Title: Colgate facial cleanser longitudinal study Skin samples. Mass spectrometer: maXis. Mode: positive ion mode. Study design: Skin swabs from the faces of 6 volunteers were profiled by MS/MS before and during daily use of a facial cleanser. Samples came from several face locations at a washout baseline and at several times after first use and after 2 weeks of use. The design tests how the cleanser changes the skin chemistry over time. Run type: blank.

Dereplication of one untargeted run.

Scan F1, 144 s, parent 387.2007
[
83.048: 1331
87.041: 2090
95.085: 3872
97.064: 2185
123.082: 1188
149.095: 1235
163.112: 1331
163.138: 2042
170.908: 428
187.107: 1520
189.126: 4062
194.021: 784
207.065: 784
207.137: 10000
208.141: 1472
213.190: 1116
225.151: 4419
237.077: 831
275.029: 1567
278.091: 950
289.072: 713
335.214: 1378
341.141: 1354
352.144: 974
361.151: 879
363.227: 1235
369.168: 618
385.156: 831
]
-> Likely formula C19H30O8 ([M+H]+, ion C19H31O8+).
Annotated peaks: 83.048 C5H7O+; 95.085 C7H11+; 97.064 C6H9O+; 149.095 C10H13O+; 163.112 C11H15O+; 189.126 C13H17O+; 207.065 C11H11O4+; 207.137 C13H19O2+

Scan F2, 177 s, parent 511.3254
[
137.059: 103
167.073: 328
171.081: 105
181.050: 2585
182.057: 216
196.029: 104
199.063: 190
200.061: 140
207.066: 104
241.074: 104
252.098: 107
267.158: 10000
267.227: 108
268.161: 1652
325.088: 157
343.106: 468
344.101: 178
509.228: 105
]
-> Composition C26H48NaO8+; not identified further.
Annotated peaks: 181.050 C9H9O4+

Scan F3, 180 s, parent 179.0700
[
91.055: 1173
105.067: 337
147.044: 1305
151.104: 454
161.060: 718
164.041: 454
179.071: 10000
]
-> Composition C10H11O3+; not identified further.
Candidates for C10H10O3 [M+H]+, with the chance of each: Coniferyl aldehyde, COc1cc(C=CC=O)ccc1O 0.06; Methyl 4-hydroxycinnamate, COC(=O)C=Cc1ccc(O)cc1 0.05; not listed 0.89
Annotated peaks: 91.055 C7H7+ (C3H4O3 lost); 147.044 C9H7O2+ (CH4O lost); 161.060 C10H9O2+ (H2O lost); 179.071 precursor

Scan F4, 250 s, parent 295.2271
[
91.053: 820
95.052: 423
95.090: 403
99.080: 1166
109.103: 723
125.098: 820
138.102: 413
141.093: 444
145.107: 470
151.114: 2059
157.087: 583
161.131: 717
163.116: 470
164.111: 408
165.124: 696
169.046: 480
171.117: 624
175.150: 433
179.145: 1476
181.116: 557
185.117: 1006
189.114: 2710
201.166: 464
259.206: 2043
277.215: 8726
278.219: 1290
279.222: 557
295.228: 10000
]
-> Likely formula C18H30O3 ([M+H]+, ion C18H31O3+).
Annotated peaks: 91.053 C7H7+; 99.080 C6H11O+; 157.087 C8H13O3+; 185.117 C10H17O3+; 259.206 C18H27O+ (2 H2O lost); 277.215 C18H29O2+ (H2O lost); 295.228 precursor

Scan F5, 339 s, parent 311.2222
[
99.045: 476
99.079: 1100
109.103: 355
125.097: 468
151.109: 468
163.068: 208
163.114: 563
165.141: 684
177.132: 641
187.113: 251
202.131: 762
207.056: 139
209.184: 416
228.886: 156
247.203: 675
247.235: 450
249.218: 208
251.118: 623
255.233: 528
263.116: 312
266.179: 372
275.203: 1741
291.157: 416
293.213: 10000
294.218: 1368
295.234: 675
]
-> Likely formula C18H30O4 ([M+H]+, ion C18H31O4+).
Annotated peaks: 99.045 C5H7O2+; 99.079 C6H11O+; 125.097 C8H13O+; 255.233 C16H31O2+ (C2O2 lost); 293.213 C18H29O3+ (H2O lost)

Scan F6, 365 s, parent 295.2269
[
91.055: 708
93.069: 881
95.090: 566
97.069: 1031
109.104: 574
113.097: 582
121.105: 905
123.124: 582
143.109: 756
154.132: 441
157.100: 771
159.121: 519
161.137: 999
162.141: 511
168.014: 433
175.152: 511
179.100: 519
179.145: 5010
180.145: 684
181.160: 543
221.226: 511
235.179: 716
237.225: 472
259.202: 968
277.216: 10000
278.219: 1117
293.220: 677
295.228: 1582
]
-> Likely formula C18H30O3 ([M+H]+, ion C18H31O3+). Likely class: Fatty Acyls.
Annotated peaks: 91.055 C7H7+; 93.069 C7H9+; 113.097 C7H13O+; 157.100 C12H13+; 221.226 C16H29+ (C2H2O3 lost); 277.216 C18H29O2+ (H2O lost); 295.228 precursor

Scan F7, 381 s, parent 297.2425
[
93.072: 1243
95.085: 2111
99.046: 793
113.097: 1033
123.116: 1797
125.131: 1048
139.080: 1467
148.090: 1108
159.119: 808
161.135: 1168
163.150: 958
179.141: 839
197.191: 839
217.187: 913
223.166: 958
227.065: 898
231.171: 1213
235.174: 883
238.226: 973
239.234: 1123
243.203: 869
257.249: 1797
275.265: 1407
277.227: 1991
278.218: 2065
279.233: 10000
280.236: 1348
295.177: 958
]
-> Composition C18H33O3+; not identified further.
Annotated peaks: 95.085 C7H11+; 113.097 C7H13O+; 123.116 C9H15+; 125.131 C9H17+; 197.191 C13H25O+; 279.233 C18H31O2+ (H2O lost)

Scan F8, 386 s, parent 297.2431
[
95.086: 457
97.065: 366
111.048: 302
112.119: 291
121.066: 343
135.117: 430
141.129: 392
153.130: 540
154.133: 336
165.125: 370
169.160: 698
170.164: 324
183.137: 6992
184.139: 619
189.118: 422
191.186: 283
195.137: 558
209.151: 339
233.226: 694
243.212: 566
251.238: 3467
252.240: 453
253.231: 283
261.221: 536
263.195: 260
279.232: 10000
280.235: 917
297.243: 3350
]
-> Composition C18H33O3+; not identified further.
Annotated peaks: 95.086 C7H11+; 135.117 C10H15+; 169.160 C11H21O+; 183.137 C11H19O2+; 195.137 C12H19O2+; 233.226 C17H29+ (CH2O2 + H2O lost); 243.212 C18H27+ (3 H2O lost); 251.238 C17H31O+ (CH2O2 lost); 261.221 C18H29O+ (2 H2O lost); 279.232 C18H31O2+ (H2O lost); 297.243 precursor

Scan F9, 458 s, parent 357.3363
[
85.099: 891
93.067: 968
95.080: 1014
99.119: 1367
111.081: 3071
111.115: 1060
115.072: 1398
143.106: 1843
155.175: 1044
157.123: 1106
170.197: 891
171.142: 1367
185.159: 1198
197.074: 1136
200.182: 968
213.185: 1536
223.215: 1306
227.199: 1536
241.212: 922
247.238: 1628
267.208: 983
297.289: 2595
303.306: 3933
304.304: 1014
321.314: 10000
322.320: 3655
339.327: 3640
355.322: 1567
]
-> Composition C22H45O3+; not identified further.
Annotated peaks: 111.081 C7H11O+; 143.106 C8H15O2+; 157.123 C9H17O2+; 213.185 C13H25O2+; 227.199 C14H27O2+; 303.306 C22H39+ (3 H2O lost); 321.314 C22H41O+ (2 H2O lost); 339.327 C22H43O2+ (H2O lost)

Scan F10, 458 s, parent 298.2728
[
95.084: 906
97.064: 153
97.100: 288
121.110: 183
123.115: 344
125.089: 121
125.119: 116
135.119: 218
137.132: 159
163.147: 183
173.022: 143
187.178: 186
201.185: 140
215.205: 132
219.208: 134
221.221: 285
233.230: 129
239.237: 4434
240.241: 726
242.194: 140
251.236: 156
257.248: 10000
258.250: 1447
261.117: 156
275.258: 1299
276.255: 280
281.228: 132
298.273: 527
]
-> Composition C18H36NO2+; not identified further.
Annotated peaks: 95.084 C7H11+; 239.237 C16H31O+ (C2H5NO lost); 257.248 C16H33O2+ (C2H3N lost); 298.273 precursor

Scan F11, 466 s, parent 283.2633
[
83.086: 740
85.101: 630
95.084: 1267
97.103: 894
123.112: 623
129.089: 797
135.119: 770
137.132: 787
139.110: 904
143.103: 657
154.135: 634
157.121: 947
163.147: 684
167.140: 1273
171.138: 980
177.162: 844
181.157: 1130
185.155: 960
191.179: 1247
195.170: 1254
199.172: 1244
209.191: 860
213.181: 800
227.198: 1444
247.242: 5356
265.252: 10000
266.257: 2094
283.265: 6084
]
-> Composition C18H35O2+; not identified further.
Annotated peaks: 83.086 C6H11+; 85.101 C6H13+; 95.084 C7H11+; 137.132 C10H17+; 139.110 C9H15O+; 157.121 C9H17O2+; 171.138 C10H19O2+; 181.157 C12H21O+; 185.155 C11H21O2+ (C7H14 lost); 209.191 C14H25O+ (C4H10O lost); 227.198 C14H27O2+ (C4H8 lost); 247.242 C18H31+ (2 H2O lost); 265.252 C18H33O+ (H2O lost); 283.265 precursor

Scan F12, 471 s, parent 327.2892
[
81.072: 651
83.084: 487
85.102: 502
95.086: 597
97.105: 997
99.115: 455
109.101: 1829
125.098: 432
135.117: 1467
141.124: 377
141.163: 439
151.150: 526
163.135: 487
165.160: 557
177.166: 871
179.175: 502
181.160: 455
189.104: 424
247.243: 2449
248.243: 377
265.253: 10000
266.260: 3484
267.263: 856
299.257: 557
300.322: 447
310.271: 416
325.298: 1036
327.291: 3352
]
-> Likely formula C20H38O3 ([M+H]+, ion C20H39O3+).
Annotated peaks: 85.102 C6H13+; 95.086 C7H11+; 109.101 C8H13+; 135.117 C10H15+; 141.163 C10H21+; 181.160 C12H21O+; 247.243 C18H31+ (C2H8O3 lost); 265.253 C18H33O+ (C2H6O2 lost); 299.257 C18H35O3+ (C2H4 lost); 327.291 precursor

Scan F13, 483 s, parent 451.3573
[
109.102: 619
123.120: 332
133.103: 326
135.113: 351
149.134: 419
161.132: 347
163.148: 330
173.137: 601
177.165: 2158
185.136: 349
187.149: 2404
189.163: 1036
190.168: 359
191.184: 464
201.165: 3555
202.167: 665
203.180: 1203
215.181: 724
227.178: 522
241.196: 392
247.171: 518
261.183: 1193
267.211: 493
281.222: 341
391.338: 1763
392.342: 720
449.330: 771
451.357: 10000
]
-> Composition C31H47O2+; not identified further. Likely class: Prenol lipids. May be an in-source fragment.
Annotated peaks: 109.102 C8H13+; 161.132 C12H17+; 163.148 C12H19+; 177.165 C13H21+; 187.149 C14H19+; 189.163 C14H21+; 201.165 C15H21+; 203.180 C15H23+; 215.181 C16H23+; 227.178 C17H23+; 241.196 C18H25+; 261.183 C17H25O2+; 267.211 C20H27+; 391.338 C29H43+ (C2H4O2 lost); 451.357 precursor

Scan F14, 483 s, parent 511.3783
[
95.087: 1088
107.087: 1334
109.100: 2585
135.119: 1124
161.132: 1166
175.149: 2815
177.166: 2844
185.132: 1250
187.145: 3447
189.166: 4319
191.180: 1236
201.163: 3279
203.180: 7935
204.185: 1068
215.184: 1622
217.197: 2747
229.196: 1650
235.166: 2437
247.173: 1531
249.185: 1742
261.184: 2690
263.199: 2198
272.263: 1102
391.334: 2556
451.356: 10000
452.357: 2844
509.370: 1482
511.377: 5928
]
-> Composition C33H51O4+; not identified further.
Annotated peaks: 107.087 C8H11+; 161.132 C12H17+; 175.149 C13H19+; 185.132 C14H17+; 191.180 C14H23+; 201.163 C15H21+; 203.180 C15H23+; 217.197 C16H25+; 229.196 C17H25+; 249.185 C16H25O2+; 261.184 C17H25O2+; 263.199 C17H27O2+; 391.334 C29H43+; 451.356 C31H47O2+ (C2H4O2 lost)

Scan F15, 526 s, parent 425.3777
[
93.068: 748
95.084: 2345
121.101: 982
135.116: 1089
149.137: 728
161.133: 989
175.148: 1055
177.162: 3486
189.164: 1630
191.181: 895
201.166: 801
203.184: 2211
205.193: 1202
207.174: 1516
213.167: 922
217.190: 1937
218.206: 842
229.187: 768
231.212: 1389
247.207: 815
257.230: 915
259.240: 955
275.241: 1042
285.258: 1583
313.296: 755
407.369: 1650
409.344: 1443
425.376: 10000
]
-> Composition C30H49O+; not identified further.
Candidates, with the chance of each: Lupenone, C=C(C)C1CCC2(C)CCC3(C)C(CCC4C5(C)CCC(=O)C(C)(C)C5CCC43C)C12 as [M+H]+ 0.12; Protopanaxadiol, CC(C)=CCCC(C)(O)C1CCC2(C)C1C(O)CC1C3(C)CCC(O)C(C)(C)C3CCC12C as [M+H-2H2O]+ 0.03; not listed 0.85
Annotated peaks: 93.068 C7H9+; 121.101 C9H13+; 135.116 C10H15+; 161.133 C12H17+; 175.148 C13H19+; 177.162 C13H21+; 189.164 C14H21+; 205.193 C15H25+; 207.174 C14H23O+; 231.212 C17H27+; 247.207 C17H27O+; 259.240 C19H31+; 285.258 C21H33+; 407.369 C30H47+ (H2O lost); 409.344 C29H45O+ (CH4 lost); 425.376 precursor
